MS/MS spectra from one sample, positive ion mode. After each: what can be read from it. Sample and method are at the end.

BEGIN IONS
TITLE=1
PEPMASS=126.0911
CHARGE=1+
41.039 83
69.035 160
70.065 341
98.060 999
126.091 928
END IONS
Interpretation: Assigned ions: 98.060 C5H8NO+, 70.065 C4H8N+. Ion formula C7H12NO+; adduct and structure open. May be an in-source fragment. Retention 1.6 min.

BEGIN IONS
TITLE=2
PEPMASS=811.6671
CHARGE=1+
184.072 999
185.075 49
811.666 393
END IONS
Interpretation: [M+H]+ of SM 42:3;O2, C47H91N2O6P. Retention 1.7 min.

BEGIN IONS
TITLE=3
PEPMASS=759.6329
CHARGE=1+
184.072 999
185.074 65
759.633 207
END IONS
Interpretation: Level 3: SM 38:1;O2 | C43H87N2O6P | [M+H]+. Sum composition; the individual chains are not resolved. Retention 1.8 min.

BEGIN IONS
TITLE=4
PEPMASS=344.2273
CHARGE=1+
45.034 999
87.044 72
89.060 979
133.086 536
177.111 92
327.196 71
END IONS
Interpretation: Peaks explained: 133.086 C6H13O3+, 89.060 C4H9O2+, 45.034 C2H5O+. heptaethylene glycol, OCCOCCOCCOCCOCCOCCOCCO or a close isomer (C14H30O8, [M+NH4]+). Class: Organooxygen compounds. Retention 1.9 min.
Chance of each structure for C14H30O8 [M+NH4]+: heptaethylene glycol, OCCOCCOCCOCCOCCOCCOCCO: 0.48; something else: 0.52

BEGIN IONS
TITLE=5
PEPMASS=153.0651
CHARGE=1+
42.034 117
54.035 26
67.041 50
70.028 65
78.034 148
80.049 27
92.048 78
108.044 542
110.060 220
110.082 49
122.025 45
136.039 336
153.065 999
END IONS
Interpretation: Peaks explained: 136.039 C7H6NO2+, 110.060 C6H8NO+, 108.044 C6H6NO+, 78.034 C5H4N+. [M+H]+ of C7H8N2O2. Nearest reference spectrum N1-Methyl-2-pyridone-5-carboxamide, Cn1cc(C(=N)O)ccc1=O; the fit is partial, so an isomer is as likely. Retention 2.0 min.

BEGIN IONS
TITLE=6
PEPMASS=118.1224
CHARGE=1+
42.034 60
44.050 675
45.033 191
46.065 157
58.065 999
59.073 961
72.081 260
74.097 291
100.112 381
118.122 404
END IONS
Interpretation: Assigned ions: 100.112 C6H14N+, 58.065 C3H8N+, 44.050 C2H6N+. Level 3: C6H15NO | [M+H]+ | N,N-Diethylethanolamine or isomer | CCN(CC)CCO. Retention 2.1 min.

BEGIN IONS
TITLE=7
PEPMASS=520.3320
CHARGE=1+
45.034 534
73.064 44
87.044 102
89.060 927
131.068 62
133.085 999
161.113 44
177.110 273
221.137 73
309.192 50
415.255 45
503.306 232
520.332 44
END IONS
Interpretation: Neutral losses: H3N (ammonia) to 503.306. Level 3: C22H46O12 | [M+NH4]+ | undecaethylene glycol or isomer | OCCOCCOCCOCCOCCOCCOCCOCCOCCOCCOCCO. Retention 2.1 min.

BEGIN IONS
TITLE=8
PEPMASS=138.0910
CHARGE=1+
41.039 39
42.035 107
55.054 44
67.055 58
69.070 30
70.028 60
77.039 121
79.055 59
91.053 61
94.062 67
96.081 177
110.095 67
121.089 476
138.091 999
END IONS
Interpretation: Peaks explained: 96.081 C6H10N+, 91.053 C7H7+, 79.055 C6H7+, 77.039 C6H5+, 70.028 C3H4NO+, 67.055 C5H7+. Ion C8H12NO+, likely [M+H]+ of C8H11NO; structure open. Retention 2.2 min.
Chance of each structure: 2,4,6-Trimethylpyridine 1-oxide, Cc1cc(C)[n+]([O-])c(C)c1 as [M+H]+: 0.25; 1-hydroxy-2,4,5-trimethylpyridin-1-ium, Cc1cc(C)[n+](O)cc1C as [M]+: 0.13; 1-hydroxy-2,3,6-trimethylpyridin-1-ium, Cc1ccc(C)[n+](O)c1C as [M]+: 0.09; 1-hydroxy-2,3,4-trimethylpyridin-1-ium, Cc1cc[n+](O)c(C)c1C as [M]+: 0.07; 2,3,5-trimethyl-1-oxidopyridin-1-ium, Cc1cc(C)c(C)[n+]([O-])c1 as [M+H]+: 0.04; something else: 0.42

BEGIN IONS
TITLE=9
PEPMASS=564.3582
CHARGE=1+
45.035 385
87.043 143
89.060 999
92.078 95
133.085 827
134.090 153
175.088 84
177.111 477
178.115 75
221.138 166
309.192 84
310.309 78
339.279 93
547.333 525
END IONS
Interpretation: Fragment formulas: 547.333 C24H51O13+, 133.085 C6H13O3+, 89.060 C4H9O2+. Level 3: C24H50O13 | [M+NH4]+ | dodecaethylene glycol or isomer | OCCOCCOCCOCCOCCOCCOCCOCCOCCOCCOCCOCCO. Retention 2.2 min.

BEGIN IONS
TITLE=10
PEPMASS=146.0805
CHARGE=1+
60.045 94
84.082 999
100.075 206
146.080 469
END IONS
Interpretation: Fragments: 100.075 C5H10NO+, 84.082 C5H10N+, 60.045 C2H6NO+. Ion C6H12NO3+, likely [M+H]+ of C6H11NO3; structure open. Retention 2.3 min.

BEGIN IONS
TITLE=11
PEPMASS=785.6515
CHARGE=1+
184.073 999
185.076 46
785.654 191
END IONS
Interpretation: [M+H]+ of SM 40:2;O2, C45H89N2O6P (rule-based lipid annotation). Only the total of carbons and double bonds is known. Retention 2.3 min.

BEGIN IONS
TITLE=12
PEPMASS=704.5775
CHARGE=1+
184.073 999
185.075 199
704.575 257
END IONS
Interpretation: Not annotated. Retention 2.4 min.

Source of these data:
Species: Homo sapiens
MS platform: 6545 Q-TOF LC/MS
Title: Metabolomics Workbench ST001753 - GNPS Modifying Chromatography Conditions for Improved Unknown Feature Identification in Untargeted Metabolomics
